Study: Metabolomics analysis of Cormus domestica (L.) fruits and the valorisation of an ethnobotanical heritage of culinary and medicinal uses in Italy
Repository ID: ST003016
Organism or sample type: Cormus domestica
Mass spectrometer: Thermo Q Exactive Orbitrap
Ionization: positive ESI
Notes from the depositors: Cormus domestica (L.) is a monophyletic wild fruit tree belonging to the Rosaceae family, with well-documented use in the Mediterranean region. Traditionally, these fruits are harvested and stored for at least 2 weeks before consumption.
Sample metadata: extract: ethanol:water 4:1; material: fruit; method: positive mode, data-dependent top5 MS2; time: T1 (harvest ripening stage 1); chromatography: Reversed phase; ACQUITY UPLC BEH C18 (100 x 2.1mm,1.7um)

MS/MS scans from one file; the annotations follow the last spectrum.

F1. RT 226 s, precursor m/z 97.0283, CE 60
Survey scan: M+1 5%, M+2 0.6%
97.0286 (999) C5H5O2+ precursor | 79.0543 (14) | 71.0128 (142) C3H3O2+ | 70.0288 (9) | 69.0701 (8) | 69.0336 (384) C4H5O+ | 64.9272 (9) | 55.0181 (11) | 53.0024 (24) C3HO+ | 51.0233 (8)
F2. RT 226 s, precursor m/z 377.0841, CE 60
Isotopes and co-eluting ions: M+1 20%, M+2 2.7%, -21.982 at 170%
377.0848 (999) C16H18NaO9+ precursor | 359.0750 (118) C16H16NaO8+ | 358.7728 (20) | 331.0793 (31) | 222.8159 (20) | 215.0525 (282) C7H12NaO6+ | 203.0319 (24) | 197.0426 (112) C7H10NaO5+ | 185.0212 (107) C9H6NaO3+ | 179.0316 (66) C7H8NaO4+ | 163.0385 (103) C9H7O3+ | 145.0284 (29) | 137.0601 (16) | 135.0443 (53) | 132.9037 (18) | 117.0337 (40) | 89.0386 (68) | 61.9615 (15)
F3. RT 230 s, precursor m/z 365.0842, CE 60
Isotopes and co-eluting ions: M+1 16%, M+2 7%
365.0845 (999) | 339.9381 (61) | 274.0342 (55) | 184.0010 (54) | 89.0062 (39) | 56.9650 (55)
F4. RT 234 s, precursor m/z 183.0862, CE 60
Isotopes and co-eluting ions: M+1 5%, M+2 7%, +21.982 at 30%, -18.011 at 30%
147.0656 (39) C6H11O4+ | 137.0963 (31) | 129.0547 (162) C6H9O3+ | 123.9646 (33) | 123.0806 (69) | 113.9637 (31) | 111.0442 (164) C6H7O2+ | 104.9634 (57) | 103.0390 (44) C4H7O3+ | 99.0442 (121) C5H7O2+ | 95.0856 (31) | 95.0494 (26) | 90.9478 (47) | 87.0441 (86) C4H7O2+ | 85.0285 (255) C4H5O2+ | 83.0492 (297) C5H7O+ | 81.0336 (104) C5H5O+ | 73.0285 (59) C3H5O2+ | 72.9372 (67) | 71.0492 (70) C4H7O+ | 69.0336 (999) C4H5O+ | 67.0543 (36) C5H7+ | 65.0387 (27) C5H5+ | 61.0285 (169) C2H5O2+ | 57.0337 (166) C3H5O+ | 56.9424 (81) | 55.0545 (69) C4H7+ | 55.0181 (68) C3H3O+
F5. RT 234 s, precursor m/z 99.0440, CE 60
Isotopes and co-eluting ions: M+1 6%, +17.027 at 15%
99.0442 (999) C5H7O2+ precursor | 81.0700 (614) | 81.0337 (103) C5H5O+ | 79.0543 (182) | 71.0492 (509) C4H7O+ | 71.0129 (18) | 69.0336 (683) C4H5O+ | 57.0337 (80) C3H5O+ | 56.0498 (14) | 56.0258 (24) | 55.0544 (61) C4H7+ | 55.0180 (62) C3H3O+ | 53.0388 (130) C4H5+ | 53.0024 (40) C3HO+
F6. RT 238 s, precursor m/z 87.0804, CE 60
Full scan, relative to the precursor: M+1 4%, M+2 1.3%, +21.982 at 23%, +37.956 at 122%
87.0805 (264) C5H11O+ precursor | 69.0699 (999) C5H9+ | 69.0335 (188) | 67.0543 (25) | 63.0964 (22) | 59.0493 (65) C3H7O+ | 57.0701 (40) C4H9+ | 55.0180 (22) | 53.0024 (37)
F7. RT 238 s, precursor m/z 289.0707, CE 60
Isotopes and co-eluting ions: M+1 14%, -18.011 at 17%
271.0607 (67) C15H11O5+ | 261.0765 (48) C14H13O5+ | 231.0659 (46) C13H11O4+ | 163.0392 (136) C9H7O3+ | 151.0392 (189) C8H7O3+ | 149.0237 (62) C8H5O3+ | 139.0391 (413) C7H7O3+ | 135.0441 (999) C8H7O2+ | 131.0491 (79) C9H7O+ | 127.0392 (223) C6H7O3+ | 123.0441 (758) C7H7O2+ | 121.0284 (46) C7H5O2+ | 117.0335 (87) C8H5O+ | 115.0543 (60) C9H7+ | 111.0442 (403) C6H7O2+ | 107.0493 (156) C7H7O+ | 105.0450 (73) | 103.0545 (70) C8H7+ | 95.0493 (205) C6H7O+ | 93.0336 (109) C6H5O+ | 89.0386 (230) C7H5+ | 81.0336 (69) C5H5O+ | 79.0544 (52) C6H7+ | 77.0386 (50) C6H5+ | 69.0335 (50) C4H5O+ | 68.9972 (94) C3HO2+ | 67.0544 (117) C5H7+ | 65.0386 (341) C5H5+
F8. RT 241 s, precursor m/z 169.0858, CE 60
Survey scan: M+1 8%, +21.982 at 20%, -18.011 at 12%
169.0863 (85) C9H13O3+ precursor | 151.0757 (54) C9H11O2+ | 141.0912 (47) C8H13O2+ | 140.9496 (39) | 127.0756 (68) C7H11O2+ | 123.9647 (68) | 123.0806 (681) C8H11O+ | 123.0441 (61) C7H7O2+ | 122.9745 (51) | 111.0443 (162) C6H7O2+ | 109.0649 (999) C7H9O+ | 108.9593 (122) | 106.9438 (46) | 105.0449 (39) | 104.9634 (169) | 95.0852 (90) C7H11+ | 95.0492 (69) C6H7O+ | 90.9477 (125) | 81.0699 (674) C6H9+ | 79.0543 (292) C6H7+ | 72.9373 (114) | 70.0652 (81) | 69.0335 (60) C4H5O+ | 67.0542 (143) C5H7+ | 64.9272 (41) | 60.9382 (89) | 59.9303 (51) | 56.9424 (153)

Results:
F1 (97.0283): Ion formula C5H5O2+; adduct and structure open.
F2 (377.0841): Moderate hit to Chlorogenic Acid, O=C(C=Cc1ccc(O)c(O)c1)OC1CC(O)(C(=O)O)CC(O)C1O; C16H18O9 as [M+Na]+. The formula is firmer than the structure.
F3 (365.0842): Not annotated.
F4 (183.0862): Tentative: Mannitol (C6H14O6, [M+H]+), C(O)C(O)C(O)C(O)C(O)CO, or a close isomer.
F5 (99.0440): Ion formula C5H7O2+; adduct and structure open.
Structure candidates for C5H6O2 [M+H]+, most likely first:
  Furfuryl alcohol, OCc1ccco1 0.07
  2-oxopent-3-enal, CC=CC(=O)C=O 0.06
  2H-pyran-5-one, O=C1C=CCOC1 0.03
  not listed 0.84
F6 (87.0804): Likely formula C5H10O ([M+H]+, ion C5H11O+).
Structure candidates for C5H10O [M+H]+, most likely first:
  Cyclopentanol, OC1CCCC1 0.25
  2-Methyltetrahydrofuran, CC1CCCO1 0.05
  Isoprenol, C=C(C)CCO 0.04
  Tetrahydropyran, C1CCOCC1 0.03
  not listed 0.63
F7 (289.0707): Likely formula C15H12O6 ([M+H]+, ion C15H13O6+).
Structure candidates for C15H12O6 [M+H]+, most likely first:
  2-(3,4-dihydroxyphenyl)-2H-chromene-3,5,7-triol, OC1=Cc2c(O)cc(O)cc2OC1c1ccc(O)c(O)c1 0.11
  O=C1Oc2cc(O)cc(O)c2CC1c1ccc(O)cc1O 0.03
  2-(2,6-dihydroxyphenyl)-5,7-dihydroxy-4H-chromen-3-one, O=C1Cc2c(O)cc(O)cc2OC1c1c(O)cccc1O 0.03
  not listed 0.83
F8 (169.0858): Likely formula C9H12O3 ([M+H]+, ion C9H13O3+).
Structure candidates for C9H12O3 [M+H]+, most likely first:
  3-methyl-2-(3-oxobutyl)-2H-furan-5-one, CC(=O)CCC1OC(=O)C=C1C 0.22
  3,5-dimethyl-5-(2-oxopropyl)furan-2-one, CC(=O)CC1(C)C=C(C)C(=O)O1 0.10
  CC(=O)CCC1=C(C)COC1=O (in silico) 0.05
  not listed 0.63
